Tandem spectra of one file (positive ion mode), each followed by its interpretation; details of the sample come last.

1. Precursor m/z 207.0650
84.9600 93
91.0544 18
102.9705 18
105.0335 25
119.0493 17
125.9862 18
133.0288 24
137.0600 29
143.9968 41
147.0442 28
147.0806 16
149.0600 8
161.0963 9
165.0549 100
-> Composition C11H11O4+; not identified further. RT 2.3 min.
Fragment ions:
- 91.0544: C7H7+
- 105.0335: C7H5O+
- 119.0493: C8H7O+
- 133.0288: C8H5O2+
- 137.0600: C8H9O2+
- 147.0442: C9H7O2+
- 149.0600: C9H9O2+
- 165.0549: C9H9O3+

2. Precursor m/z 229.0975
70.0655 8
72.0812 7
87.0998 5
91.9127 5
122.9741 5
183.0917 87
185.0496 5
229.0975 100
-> Ion C13H13N2O2+, likely [M+H]+ of C13H12N2O2; structure open. RT 2.3 min.
Fragment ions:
- 70.0655: C4H8N+
- 183.0917: C12H11N2+
- 229.0975: precursor

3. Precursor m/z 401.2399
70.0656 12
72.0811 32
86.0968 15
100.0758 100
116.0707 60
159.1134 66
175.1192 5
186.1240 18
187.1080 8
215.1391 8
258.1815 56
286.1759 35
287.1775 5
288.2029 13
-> Ion C18H33N4O6+, likely [M+H]+ of C18H32N4O6; structure open. Class: Carboxylic acids and derivatives. RT 2.3 min.
Fragment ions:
- 70.0656: C4H8N+
- 72.0811: C4H10N+
- 86.0968: C5H12N+
- 100.0758: C5H10NO+
- 116.0707: C5H10NO2+
- 159.1134: C7H15N2O2+
- 175.1192: C6H15N4O2+
- 186.1240: C8H16N3O2+
- 187.1080: C8H15N2O3+
- 215.1391: C10H19N2O3+
- 258.1815: C12H24N3O3+
- 286.1759: C13H24N3O4+

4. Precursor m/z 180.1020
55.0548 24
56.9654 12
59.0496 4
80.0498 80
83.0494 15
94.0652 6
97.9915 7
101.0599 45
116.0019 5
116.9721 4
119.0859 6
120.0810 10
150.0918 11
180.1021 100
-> Composition C10H14NO2+; not identified further. RT 2.3 min.
Fragment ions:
- 55.0548: C4H7+
- 59.0496: C3H7O+
- 80.0498: C5H6N+
- 83.0494: C5H7O+
- 94.0652: C6H8N+
- 101.0599: C5H9O2+
- 119.0859: C9H11+
- 120.0810: C8H10N+
- 150.0918: C9H12NO+
- 180.1021: precursor
Candidates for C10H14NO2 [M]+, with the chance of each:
- carboxybutylpyridinium, O=C(O)CCCC[n+]1ccccc1: 0.29
- something else: 0.71

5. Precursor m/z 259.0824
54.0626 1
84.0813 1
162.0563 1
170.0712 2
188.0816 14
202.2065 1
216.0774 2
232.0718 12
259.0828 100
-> Ion C12H11N4O3+, likely [M+H]+ of C12H10N4O3; structure open. Class: Pteridines and derivatives. RT 2.4 min.
Fragment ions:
- 170.0712: C10H8N3+
- 188.0816: C10H10N3O+
- 216.0774: C11H10N3O2+
- 232.0718: C11H10N3O3+
- 259.0828: precursor
Candidates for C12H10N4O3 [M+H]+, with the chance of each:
- 8-methoxy-7-methyl-1H-benzo[g]pteridine-2,4-dione, COc1cc2nc3[nH]c(=O)[nH]c(=O)c3nc2cc1C: 0.09
- 11-hydroxylumichrome, Cc1cc2nc3[nH]c(=O)[nH]c(=O)c3nc2cc1CO: 0.07
- something else: 0.84

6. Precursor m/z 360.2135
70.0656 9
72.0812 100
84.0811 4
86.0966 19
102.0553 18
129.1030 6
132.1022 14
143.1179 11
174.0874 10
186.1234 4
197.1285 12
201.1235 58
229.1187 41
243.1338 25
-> Ion C16H30N3O6+, likely [M+H]+ of C16H29N3O6; structure open. RT 2.4 min.
Fragment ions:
- 70.0656: C4H8N+
- 72.0812: C4H10N+
- 86.0966: C5H12N+
- 102.0553: C4H8NO2+
- 129.1030: C6H13N2O+
- 132.1022: C6H14NO2+
- 143.1179: C7H15N2O+
- 174.0874: C6H12N3O3+
- 186.1234: C8H16N3O2+
- 197.1285: C10H17N2O2+
- 201.1235: C9H17N2O3+
- 229.1187: C10H17N2O4+
- 243.1338: C11H19N2O4+

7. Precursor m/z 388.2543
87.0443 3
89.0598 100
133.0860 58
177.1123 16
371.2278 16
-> C16H34O9, seen as [M+NH4]+; assigned to Octaethylene glycol, OCCOCCOCCOCCOCCOCCOCCOCCO. Class: Organooxygen compounds. RT 2.5 min.
Fragment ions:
- 89.0598: C4H9O2+ (*CCOCCO)
- 133.0860: C6H13O3+ (*CCOCCOCCO)
- 177.1123: C8H17O4+ (*CCOCCOCCOCCO)
- 371.2278: C16H35O9+
Candidates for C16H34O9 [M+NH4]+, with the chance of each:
- Octaethylene glycol, OCCOCCOCCOCCOCCOCCOCCOCCO: 0.90
- something else: 0.10

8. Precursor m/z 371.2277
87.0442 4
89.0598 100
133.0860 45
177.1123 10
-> C16H34O9, seen as [M+H]+; assigned to Octaethylene glycol, OCCOCCOCCOCCOCCOCCOCCOCCO. Class: Organooxygen compounds. RT 2.5 min.
Fragment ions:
- 89.0598: C4H9O2+ (*CCOCCO)
- 133.0860: C6H13O3+ (*CCOCCOCCO)
- 177.1123: C8H17O4+ (*CCOCCOCCOCCO)
Candidates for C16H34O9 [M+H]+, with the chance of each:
- Octaethylene glycol, OCCOCCOCCOCCOCCOCCOCCOCCO: 0.92
- something else: 0.08

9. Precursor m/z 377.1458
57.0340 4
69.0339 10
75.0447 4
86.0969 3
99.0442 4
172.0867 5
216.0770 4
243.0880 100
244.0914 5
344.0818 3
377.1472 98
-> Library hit: Riboflavin; C17H20N4O6; [M+H]+; C(O)(C(O)CO)C(O)Cn1c2nc(=O)nc(O)c-2nc2cc(C)c(C)cc21. RT 2.5 min.
Fragment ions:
- 57.0340: C3H5O+
- 69.0339: C4H5O+
- 75.0447: C3H7O2+
- 99.0442: C5H7O2+
- 172.0867: C10H10N3+
- 216.0770: C11H10N3O2+
- 243.0880: C12H11N4O2+ (*n1c2nc(=O)nc(O)c-2nc2cc(C)c(C)cc21)
- 377.1472: precursor

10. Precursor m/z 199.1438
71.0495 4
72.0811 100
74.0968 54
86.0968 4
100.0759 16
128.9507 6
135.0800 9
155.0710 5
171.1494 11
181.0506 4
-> Composition C10H19N2O2+; not identified further. RT 2.6 min.
Fragment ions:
- 72.0811: C4H10N+
- 74.0968: C4H12N+
- 100.0759: C5H10NO+
- 135.0800: C9H11O+
- 171.1494: C9H19N2O+
Candidates, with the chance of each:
- 3,6-Diisopropylpiperazine-2,5-dione, CC(C)C1NC(=O)C(C(C)C)NC1=O as [M+H]+: 0.18
- 3-propan-2-yl-6-propylpiperazine-2,5-dione, CCCC1NC(=O)C(C(C)C)NC1=O as [M+H]+: 0.04
- Valylvaline, CC(C)C(N)C(=O)NC(C(=O)O)C(C)C as [M+H-H2O]+: 0.04
- something else: 0.74

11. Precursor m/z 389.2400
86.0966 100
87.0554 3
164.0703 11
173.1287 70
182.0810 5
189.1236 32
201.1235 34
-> Ion C17H33N4O6+, likely [M+H]+ of C17H32N4O6; structure open. Class: Polypeptides. RT 2.6 min.
Fragment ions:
- 86.0966: C5H12N+
- 164.0703: C9H10NO2+
- 173.1287: C8H17N2O2+
- 182.0810: C9H12NO3+
- 189.1236: C8H17N2O3+
- 201.1235: C9H17N2O3+
Candidates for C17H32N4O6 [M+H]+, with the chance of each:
- CC(C)CC(NC(=O)C(N)CO)C(=O)NC(CC(C)C)C(=O)NCC(=O)O (in silico): 0.12
- CCC(C)C(NC(=O)C(N)CO)C(=O)NC(CC(C)C)C(=O)NCC(=O)O (in silico): 0.03
- something else: 0.85

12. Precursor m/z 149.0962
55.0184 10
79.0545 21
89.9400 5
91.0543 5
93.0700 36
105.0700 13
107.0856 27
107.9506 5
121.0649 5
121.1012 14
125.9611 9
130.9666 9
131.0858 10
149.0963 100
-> Composition C10H13O+; not identified further. RT 2.6 min.
Fragment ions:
- 55.0184: C3H3O+
- 79.0545: C6H7+
- 91.0543: C7H7+
- 93.0700: C7H9+
- 105.0700: C8H9+
- 107.0856: C8H11+
- 121.0649: C8H9O+
- 121.1012: C9H13+
- 131.0858: C10H11+
- 149.0963: precursor

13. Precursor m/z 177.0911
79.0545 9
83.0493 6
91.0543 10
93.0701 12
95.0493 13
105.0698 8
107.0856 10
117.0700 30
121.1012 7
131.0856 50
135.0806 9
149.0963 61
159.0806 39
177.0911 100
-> Ion C11H13O2+, likely [M+H]+ of C11H12O2; structure open. RT 2.6 min.
Fragment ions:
- 79.0545: C6H7+
- 83.0493: C5H7O+
- 91.0543: C7H7+
- 93.0701: C7H9+
- 95.0493: C6H7O+
- 105.0698: C8H9+
- 107.0856: C8H11+
- 117.0700: C9H9+
- 121.1012: C9H13+
- 131.0856: C10H11+
- 135.0806: C9H11O+
- 149.0963: C10H13O+
- 159.0806: C11H11O+
- 177.0911: precursor
Candidates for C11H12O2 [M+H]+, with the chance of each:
- tetracyclo[6.3.0.02,6.05,9]undecane-3,11-dione, O=C1CC2C3CC(=O)C4C3CC2C14: 0.06
- 2,3a,5,6,7,7a-hexahydro-1H-cyclopenta[a]pentalene-3,4-dione, O=C1CCC2=C1C1C(=O)CCC1C2: 0.04
- something else: 0.90

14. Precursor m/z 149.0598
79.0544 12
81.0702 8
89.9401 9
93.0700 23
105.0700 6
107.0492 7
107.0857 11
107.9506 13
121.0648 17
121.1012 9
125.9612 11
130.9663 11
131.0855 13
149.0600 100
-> Composition C9H9O2+; not identified further. Possibly formed in the source. RT 2.6 min.
Fragment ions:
- 79.0544: C6H7+
- 93.0700: C7H9+
- 105.0700: C8H9+
- 107.0492: C7H7O+
- 121.0648: C8H9O+
- 149.0600: precursor

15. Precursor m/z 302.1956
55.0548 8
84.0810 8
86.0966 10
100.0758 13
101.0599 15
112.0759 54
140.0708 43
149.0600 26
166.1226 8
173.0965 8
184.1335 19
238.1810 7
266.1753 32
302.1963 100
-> Ion C15H28NO5+, likely [M+H]+ of C15H27NO5; structure open. RT 2.6 min.
Fragment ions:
- 55.0548: C4H7+
- 84.0810: C5H10N+
- 86.0966: C5H12N+
- 100.0758: C5H10NO+
- 101.0599: C5H9O2+
- 112.0759: C6H10NO+
- 140.0708: C7H10NO2+
- 149.0600: C9H9O2+
- 166.1226: C10H16NO+
- 173.0965: C12H13O+
- 184.1335: C10H18NO2+
- 238.1810: C14H24NO2+
- 266.1753: C15H24NO3+
- 302.1963: precursor

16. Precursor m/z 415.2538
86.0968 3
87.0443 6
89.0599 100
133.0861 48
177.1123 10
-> [M+H]+ of C18H38O10. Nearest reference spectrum Nonaethylene glycol, OCCOCCOCCOCCOCCOCCOCCOCCOCCO; the fit is partial, so an isomer is as likely. RT 2.6 min.
Fragment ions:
- 87.0443: C4H7O2+
- 89.0599: C4H9O2+
- 133.0861: C6H13O3+
- 177.1123: C8H17O4+

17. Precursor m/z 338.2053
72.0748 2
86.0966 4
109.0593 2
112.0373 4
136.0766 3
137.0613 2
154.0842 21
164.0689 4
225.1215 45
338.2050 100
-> Ion C15H29N3NaO4+, likely [M+Na]+ of C15H29N3O4; structure open. RT 2.6 min.
Fragment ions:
- 86.0966: C5H12N+
- 112.0373: C3H7NNaO2+
- 136.0766: C8H10NO+
- 154.0842: C6H13NNaO2+
- 164.0689: C7H11NNaO2+
- 225.1215: C9H18N2NaO3+
- 338.2050: precursor

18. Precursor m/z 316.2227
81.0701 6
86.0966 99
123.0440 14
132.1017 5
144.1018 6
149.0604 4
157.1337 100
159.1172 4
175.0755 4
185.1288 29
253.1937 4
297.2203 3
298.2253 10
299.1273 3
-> Ion C15H30N3O4+, likely [M+H]+ of C15H29N3O4; structure open. RT 2.6 min.
Fragment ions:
- 81.0701: C6H9+
- 86.0966: C5H12N+
- 123.0440: C7H7O2+
- 132.1017: C6H14NO2+
- 144.1018: C7H14NO2+
- 157.1337: C8H17N2O+
- 185.1288: C9H17N2O2+
Candidates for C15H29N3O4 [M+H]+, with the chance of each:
- Ala-Ile-Ile, CCC(C)C(NC(=O)C(NC(=O)C(C)N)C(C)CC)C(=O)O: 0.08
- Ala-Ile-Leu, CCC(C)C(NC(=O)C(C)N)C(=O)NC(CC(C)C)C(=O)O: 0.06
- Ala-Leu-Ile, CCC(C)C(NC(=O)C(CC(C)C)NC(=O)C(C)N)C(=O)O: 0.05
- Ala-Leu-Leu, CC(C)CC(NC(=O)C(CC(C)C)NC(=O)C(C)N)C(=O)O: 0.03
- something else: 0.78

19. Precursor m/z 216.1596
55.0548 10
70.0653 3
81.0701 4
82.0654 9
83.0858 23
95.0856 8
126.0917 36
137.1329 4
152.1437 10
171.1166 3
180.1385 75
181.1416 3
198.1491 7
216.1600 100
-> Composition C11H22NO3+; not identified further. RT 2.7 min.
Fragment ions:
- 55.0548: C4H7+
- 70.0653: C4H8N+
- 81.0701: C6H9+
- 82.0654: C5H8N+
- 83.0858: C6H11+
- 95.0856: C7H11+
- 126.0917: C7H12NO+
- 137.1329: C10H17+
- 152.1437: C10H18N+
- 180.1385: C11H18NO+
- 198.1491: C11H20NO2+
- 216.1600: precursor

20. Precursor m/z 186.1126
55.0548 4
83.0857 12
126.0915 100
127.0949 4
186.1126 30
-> Composition C9H16NO3+; not identified further. RT 2.7 min.
Fragment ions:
- 83.0857: C6H11+
- 126.0915: C7H12NO+
- 186.1126: precursor

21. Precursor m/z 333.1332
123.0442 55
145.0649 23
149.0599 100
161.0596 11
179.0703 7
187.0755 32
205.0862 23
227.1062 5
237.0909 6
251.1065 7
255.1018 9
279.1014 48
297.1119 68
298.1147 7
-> Composition C18H21O6+; not identified further. RT 2.7 min.
Fragment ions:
- 123.0442: C7H7O2+
- 145.0649: C10H9O+
- 149.0599: C9H9O2+
- 161.0596: C10H9O2+
- 179.0703: C10H11O3+
- 187.0755: C12H11O2+
- 205.0862: C12H13O3+
- 227.1062: C15H15O2+
- 237.0909: C16H13O2+
- 251.1065: C17H15O2+
- 255.1018: C16H15O3+
- 279.1014: C18H15O3+
- 297.1119: C18H17O4+

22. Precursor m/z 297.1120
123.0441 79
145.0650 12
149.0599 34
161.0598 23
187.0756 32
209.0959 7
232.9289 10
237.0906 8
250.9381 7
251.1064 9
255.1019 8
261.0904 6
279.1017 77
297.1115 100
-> Composition C18H17O4+; not identified further. RT 2.7 min.
Fragment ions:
- 123.0441: C7H7O2+
- 145.0650: C10H9O+
- 149.0599: C9H9O2+
- 161.0598: C10H9O2+
- 187.0756: C12H11O2+
- 209.0959: C15H13O+
- 237.0906: C16H13O2+
- 251.1064: C17H15O2+
- 255.1019: C16H15O3+
- 261.0904: C18H13O2+
- 279.1017: C18H15O3+
- 297.1115: precursor

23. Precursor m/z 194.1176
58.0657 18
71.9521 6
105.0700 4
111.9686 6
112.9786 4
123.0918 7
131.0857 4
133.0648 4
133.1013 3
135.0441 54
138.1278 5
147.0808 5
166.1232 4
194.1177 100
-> Composition C11H16NO2+; not identified further. RT 2.7 min.
Fragment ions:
- 58.0657: C3H8N+
- 105.0700: C8H9+
- 131.0857: C10H11+
- 133.0648: C9H9O+
- 133.1013: C10H13+
- 135.0441: C8H7O2+
- 138.1278: C9H16N+
- 147.0808: C10H11O+
- 166.1232: C10H16NO+
- 194.1177: precursor

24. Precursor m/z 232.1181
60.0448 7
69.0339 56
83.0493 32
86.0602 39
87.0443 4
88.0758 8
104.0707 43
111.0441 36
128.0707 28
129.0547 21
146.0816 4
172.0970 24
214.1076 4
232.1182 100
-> Composition C10H18NO5+; not identified further. RT 2.7 min.
Fragment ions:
- 60.0448: C2H6NO+
- 69.0339: C4H5O+
- 83.0493: C5H7O+
- 86.0602: C4H8NO+
- 87.0443: C4H7O2+
- 88.0758: C4H10NO+
- 104.0707: C4H10NO2+
- 111.0441: C6H7O2+
- 128.0707: C6H10NO2+
- 129.0547: C6H9O3+
- 146.0816: C6H12NO3+
- 172.0970: C8H14NO3+
- 214.1076: C10H16NO4+
- 232.1182: precursor

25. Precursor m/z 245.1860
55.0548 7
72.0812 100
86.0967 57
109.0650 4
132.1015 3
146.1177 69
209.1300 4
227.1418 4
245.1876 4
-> Ion C12H25N2O3+, likely [M+H]+ of C12H24N2O3; structure open. RT 2.7 min.
Fragment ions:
- 55.0548: C4H7+
- 72.0812: C4H10N+
- 86.0967: C5H12N+
- 109.0650: C7H9O+
- 146.1177: C7H16NO2+
- 245.1876: precursor

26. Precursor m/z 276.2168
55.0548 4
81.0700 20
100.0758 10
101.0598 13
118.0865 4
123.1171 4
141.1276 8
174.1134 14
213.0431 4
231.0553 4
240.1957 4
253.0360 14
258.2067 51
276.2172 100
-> Ion C14H30NO4+, likely [M+H]+ of C14H29NO4; structure open. RT 2.7 min.
Fragment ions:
- 55.0548: C4H7+
- 81.0700: C6H9+
- 100.0758: C5H10NO+
- 101.0598: C5H9O2+
- 118.0865: C5H12NO2+
- 123.1171: C9H15+
- 141.1276: C9H17O+
- 174.1134: C8H16NO3+
- 240.1957: C14H26NO2+
- 258.2067: C14H28NO3+
- 276.2172: precursor

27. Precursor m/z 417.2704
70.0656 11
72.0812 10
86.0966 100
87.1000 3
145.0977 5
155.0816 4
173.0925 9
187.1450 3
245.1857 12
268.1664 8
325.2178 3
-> Ion C19H37N4O6+, likely [M+H]+ of C19H36N4O6; structure open. Class: Polypeptides. RT 2.7 min.
Fragment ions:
- 70.0656: C4H8N+
- 72.0812: C4H10N+
- 86.0966: C5H12N+
- 145.0977: C6H13N2O2+
- 173.0925: C7H13N2O3+
- 245.1857: C12H25N2O3+
- 268.1664: C13H22N3O3+
Candidates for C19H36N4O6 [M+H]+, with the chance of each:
- CCC(C)C(NC(=O)C(CC(C)C)NC(=O)C(NC(=O)C(C)N)C(C)O)C(=O)O (in silico): 0.07
- CCC(C)C(NC(=O)C(NC(=O)C(C)N)C(C)O)C(=O)NC(CC(C)C)C(=O)O (in silico): 0.04
- CCC(C)C(NC(=O)C(NC(=O)C(NC(=O)C(C)N)C(C)O)C(C)CC)C(=O)O (in silico): 0.03
- something else: 0.86

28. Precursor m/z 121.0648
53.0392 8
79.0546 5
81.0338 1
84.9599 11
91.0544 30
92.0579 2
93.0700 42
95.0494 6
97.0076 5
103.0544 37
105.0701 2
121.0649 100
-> Composition C8H9O+; not identified further. RT 2.7 min.
Fragment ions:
- 53.0392: C4H5+
- 79.0546: C6H7+
- 91.0544: C7H7+
- 93.0700: C7H9+
- 95.0494: C6H7O+
- 103.0544: C8H7+
- 121.0649: precursor

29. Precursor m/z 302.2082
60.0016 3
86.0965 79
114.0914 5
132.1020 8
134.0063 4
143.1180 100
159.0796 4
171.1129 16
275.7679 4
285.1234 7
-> Ion C14H28N3O4+, likely [M+H]+ of C14H27N3O4; structure open. RT 2.8 min.
Fragment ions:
- 86.0965: C5H12N+
- 114.0914: C6H12NO+
- 132.1020: C6H14NO2+
- 143.1180: C7H15N2O+
- 171.1129: C8H15N2O2+
Candidates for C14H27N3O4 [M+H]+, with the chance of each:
- Gly-Ile-Ile, CCC(C)C(NC(=O)C(NC(=O)CN)C(C)CC)C(=O)O: 0.17
- Gly-Leu-Ile, CCC(C)C(NC(=O)C(CC(C)C)NC(=O)CN)C(=O)O: 0.05
- Gly-Ile-Leu, CCC(C)C(NC(=O)CN)C(=O)NC(CC(C)C)C(=O)O: 0.04
- something else: 0.74

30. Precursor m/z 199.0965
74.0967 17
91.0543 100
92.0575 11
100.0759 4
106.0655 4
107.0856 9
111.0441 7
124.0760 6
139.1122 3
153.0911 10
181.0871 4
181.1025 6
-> Ion C10H15O4+, likely [M+H]+ of C10H14O4; structure open. RT 2.8 min.
Fragment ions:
- 91.0543: C7H7+
- 107.0856: C8H11+
- 111.0441: C6H7O2+
- 153.0911: C9H13O2+
- 181.0871: C10H13O3+

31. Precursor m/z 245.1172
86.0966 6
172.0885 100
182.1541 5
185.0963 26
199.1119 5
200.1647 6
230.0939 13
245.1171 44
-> Composition C15H17O3+; not identified further. RT 2.8 min.
Fragment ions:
- 172.0885: C12H12O+•
- 185.0963: C13H13O+
- 199.1119: C14H15O+
- 230.0939: C14H14O3+•
- 245.1171: precursor

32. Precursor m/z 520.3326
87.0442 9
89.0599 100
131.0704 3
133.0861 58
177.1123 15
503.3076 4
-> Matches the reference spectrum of undecaethylene glycol. Formula C22H46O12, ion [M+NH4]+, structure OCCOCCOCCOCCOCCOCCOCCOCCOCCOCCOCCO. Belongs to Organooxygen compounds. RT 2.9 min.
Fragment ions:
- 87.0442: C4H7O2+
- 89.0599: C4H9O2+ (*CCOCCO)
- 131.0704: C6H11O3+
- 133.0861: C6H13O3+ (*CCOCCOCCO)
- 177.1123: C8H17O4+ (*CCOCCOCCOCCO)
- 503.3076: C22H47O12+

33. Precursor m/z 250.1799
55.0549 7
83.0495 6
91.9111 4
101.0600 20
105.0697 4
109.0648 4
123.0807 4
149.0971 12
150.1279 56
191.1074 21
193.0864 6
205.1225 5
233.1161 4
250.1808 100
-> Composition C15H24NO2+; not identified further. RT 2.9 min.
Fragment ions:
- 55.0549: C4H7+
- 83.0495: C5H7O+
- 101.0600: C5H9O2+
- 105.0697: C8H9+
- 109.0648: C7H9O+
- 123.0807: C8H11O+
- 149.0971: C10H13O+
- 150.1279: C10H16N+
- 191.1074: C12H15O2+
- 205.1225: C13H17O2+
- 250.1808: precursor

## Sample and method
Source: Rattus norvegicus
Instrument: Q Exactive
Preparation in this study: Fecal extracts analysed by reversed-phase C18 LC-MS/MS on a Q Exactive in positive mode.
Sample: treatment: prebiotic diet; material: feces; setting: normal light-dark cycle
Study: ONR Primary - Rat - fecal
MassIVE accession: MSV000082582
